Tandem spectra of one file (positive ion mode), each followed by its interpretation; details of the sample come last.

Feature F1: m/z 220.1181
strong (>30%): 90.055 [C3H8NO2+] 202.108 [C9H16NO4+ (loss of H2O)] 220.118 [C9H18NO5+ precursor]
medium (5-30%): 72.045 [C3H6NO+] 85.065 [C5H9O+] 98.024 [C4H4NO2+] 103.075 [C5H11O2+] 116.034 [C4H6NO3+] 124.076 [C7H10NO+ (loss of C2H8O4)] 184.097 [C9H14NO3+ (loss of 2 H2O)]
Annotation: pantothenic acid, C9H17NO5, [M+H]+, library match (level 2). SMILES CC(C)(CO)C(O)C(=O)NCCC(=O)O. Class: Organic oxygen compounds / Organooxygen compounds. It comes off at 37 s.

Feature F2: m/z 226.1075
strong (>30%): 155.070 [C8H11O3+ (loss of C3H5NO)] 176.071 [C10H10NO2+ (loss of CH6O2)] 197.081 [C10H13O4+ (loss of CH3N)]
medium (5-30%): 84.081 [C5H10N+] 148.076 [C9H10NO+ (loss of C2H6O3)] 163.097 167.071 [C9H11O3+ (loss of C2H5NO)] 180.066 [C9H10NO3+ (loss of C2H6O)] 181.134 226.107 [C11H16NO4+ precursor]
Annotation: Ion C11H16NO4+, likely [M+H]+ of C11H15NO4; structure open. Estimated probability 0.92. It comes off at 40 s.
Candidates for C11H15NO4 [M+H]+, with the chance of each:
0.28 3-amino-1-(4-hydroxy-3,5-dimethoxyphenyl)propan-1-one, COc1cc(C(=O)CCN)cc(OC)c1O
0.21 3-amino-1-(2-hydroxy-4,6-dimethoxyphenyl)propan-1-one, COc1cc(O)c(C(=O)CCN)c(OC)c1
0.05 3-amino-1-(4-hydroxy-2,5-dimethoxyphenyl)propan-1-one, COc1cc(C(=O)CCN)c(OC)cc1O
0.04 3-amino-1-(2-hydroxy-4,5-dimethoxyphenyl)propan-1-one, COc1cc(O)c(C(=O)CCN)cc1OC
0.42 something else

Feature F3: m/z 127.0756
strong (>30%): 81.070 [C6H9+ (loss of CH2O2)] 85.029 [C4H5O2+ (loss of C3H6)] 127.076 [C7H11O2+ precursor]
medium (5-30%): 57.034 [C3H5O+ (loss of C4H6O)] 71.049 [C4H7O+ (loss of C3H4O)] 79.054 [C6H7+ (loss of CH4O2)] 81.034 [C5H5O+ (loss of C2H6O)] 85.065 [C5H9O+ (loss of C2H2O)] 100.024 109.065 [C7H9O+ (loss of H2O)]
Annotation: The ion is C7H11O2+. Estimated probability 1.00. It comes off at 40 s.

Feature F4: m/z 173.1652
strong (>30%): 72.081 [C4H10N+] 156.138 [C9H18NO+ (loss of NH3)]
medium (5-30%): 85.065 [C5H9O+ (loss of C4H12N2)] 114.092 [C6H12NO+ (loss of C3H9N)] 157.142 173.165 [C9H21N2O+ precursor]
weak (<5%): 57.070 [C4H9+]
Annotation: The ion is C9H21N2O+. Estimated probability 1.00. It comes off at 41 s.

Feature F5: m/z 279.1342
strong (>30%): 116.071 [C5H10NO2+] 136.076 [C8H10NO+ tyrosine immonium]
medium (5-30%): 70.065 [C4H8N+ pyrrolinium (proline/pyrrolidine immonium)] 117.074 137.079 279.134 [C14H19N2O4+ precursor]
weak (<5%): 119.049 [C8H7O+] 147.044 [C9H7O2+]
Annotation: tyrosyl-proline, C14H18N2O4, [M+H]+, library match (level 2). SMILES NC(Cc1ccc(O)cc1)C(=O)N1CCCC1C(=O)O Isomers are not excluded. It comes off at 42 s.

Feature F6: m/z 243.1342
strong (>30%): 84.045 [C4H6NO+] 86.097 [C5H12N+] 87.044 [C4H7O2+] 132.102 [C6H14NO2+] 175.097 [C8H15O4+ (loss of C3H4N2)] 197.129 [C10H17N2O2+ (loss of CH2O2)]
medium (5-30%): 87.100 129.066 [C5H9N2O2+] 176.100 243.134 [C11H19N2O4+ precursor]
Annotation: The ion is C11H19N2O4+. Estimated probability 1.00. It comes off at 43 s.

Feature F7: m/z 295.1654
strong (>30%): 84.081 [C5H10N+] 130.087 [C6H12NO2+] 295.165 [C15H23N2O4+ precursor]
medium (5-30%): 86.097 [C5H12N+] 88.076 [C4H10NO+] 96.044 [C5H6NO+]
weak (<5%): 105.070 [C8H9+] 122.097 [C8H12N+] 200.129 [C10H18NO3+ (loss of C5H5NO)] 225.124 [C11H17N2O3+ (loss of C4H6O)]
Annotation: The ion is C15H23N2O4+. Likely class: Carboxylic acids and derivatives. Estimated probability 0.92. It comes off at 45 s.

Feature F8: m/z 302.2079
strong (>30%): 72.081 [C4H10N+] 86.097 [C5H12N+] 185.165 [C10H21N2O+]
medium (5-30%): 84.081 [C5H10N+] 127.050 [C5H7N2O2+] 132.066 [C5H10NO3+] 132.102 [C6H14NO2+] 143.118 [C7H15N2O+] 203.139 [C9H19N2O3+ (loss of C5H9NO)] 213.160 [C11H21N2O2+ (loss of C3H7NO2)]
Annotation: Ion C14H28N3O4+, likely [M+H]+ of C14H27N3O4; structure open. Estimated probability 0.96. It comes off at 46 s.
Candidates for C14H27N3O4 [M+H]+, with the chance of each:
0.06 Ile-Val-Ala, CCC(C)C(N)C(=O)NC(C(=O)NC(C)C(=O)O)C(C)C
0.04 Val-Ile-Ala, CCC(C)C(NC(=O)C(N)C(C)C)C(=O)NC(C)C(=O)O
0.90 something else

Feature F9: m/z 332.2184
strong (>30%): 84.081 [C5H10N+] 86.097 [C5H12N+] 122.097 [C8H12N+] 149.060 [C9H9O2+] 185.165 [C10H21N2O+]
medium (5-30%): 72.081 [C4H10N+] 105.070 [C8H9+] 157.061 [C6H9N2O3+] 203.067 [C7H11N2O5+] 213.160 [C11H21N2O2+]
Annotation: Ion C15H30N3O5+, likely [M+H]+ of C15H29N3O5; structure open. Estimated probability 0.92. It comes off at 46 s.
Candidates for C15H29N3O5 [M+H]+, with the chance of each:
0.08 Leu-Val-Thr, CC(C)CC(N)C(=O)NC(C(=O)NC(C(=O)O)C(C)O)C(C)C
0.03 Ile-Val-Thr, CCC(C)C(N)C(=O)NC(C(=O)NC(C(=O)O)C(C)O)C(C)C
0.89 something else

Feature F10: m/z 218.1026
strong (>30%): 84.045 [C4H6NO+] 130.050 [C5H8NO3+ (loss of C4H8O2)] 148.061 [C5H10NO4+ (loss of C4H6O)]
medium (5-30%): 71.049 [C4H7O+] 102.055 [C4H8NO2+] 131.053 167.070 185.081
weak (<5%): 143.071 [C7H11O3+ (loss of C2H5NO2)]
Annotation: Ion C9H16NO5+, likely [M+H]+ of C9H15NO5; structure open. Likely class: Carboxylic acids and derivatives. Estimated probability 0.97. It comes off at 48 s.
Candidates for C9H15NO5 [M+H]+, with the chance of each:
0.43 2-(butanoylamino)pentanedioic acid, CCCC(=O)NC(CCC(=O)O)C(=O)O
0.57 something else

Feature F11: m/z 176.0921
strong (>30%): 97.065 [C6H9O+ (loss of CH5NO3)] 113.060 [C6H9O2+ (loss of CH5NO2)] 141.055 [C7H9O3+ (loss of H2O + NH3)] 141.091 159.065 [C7H11O4+ (loss of NH3)]
medium (5-30%): 71.049 [C4H7O+] 95.086 123.081 128.951 142.058
Annotation: The ion is C7H14NO4+. Possibly formed in the source. Estimated probability 1.00. It comes off at 48 s.

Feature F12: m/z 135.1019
strong (>30%): 73.065 [C4H9O+ (loss of C2H6O2)]
medium (5-30%): 59.050 [C3H7O+ (loss of C3H8O2)] 73.029 [C3H5O2+ (loss of C3H10O)] 89.060 [C4H9O2+ (loss of C2H6O)] 90.948 91.054
weak (<5%): 55.935 74.024 74.068
Annotation: Ion C6H15O3+, likely [M+H]+ of C6H14O3; structure open. Likely class: Organooxygen compounds. Estimated probability 0.95. It comes off at 49 s.

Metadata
Source: Homo sapiens
MS platform: Q Exactive
Study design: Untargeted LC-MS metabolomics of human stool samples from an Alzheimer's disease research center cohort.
Material: stool
Study: U19 Stanford ADRC Samples
Tags: metabolomics, stool samples
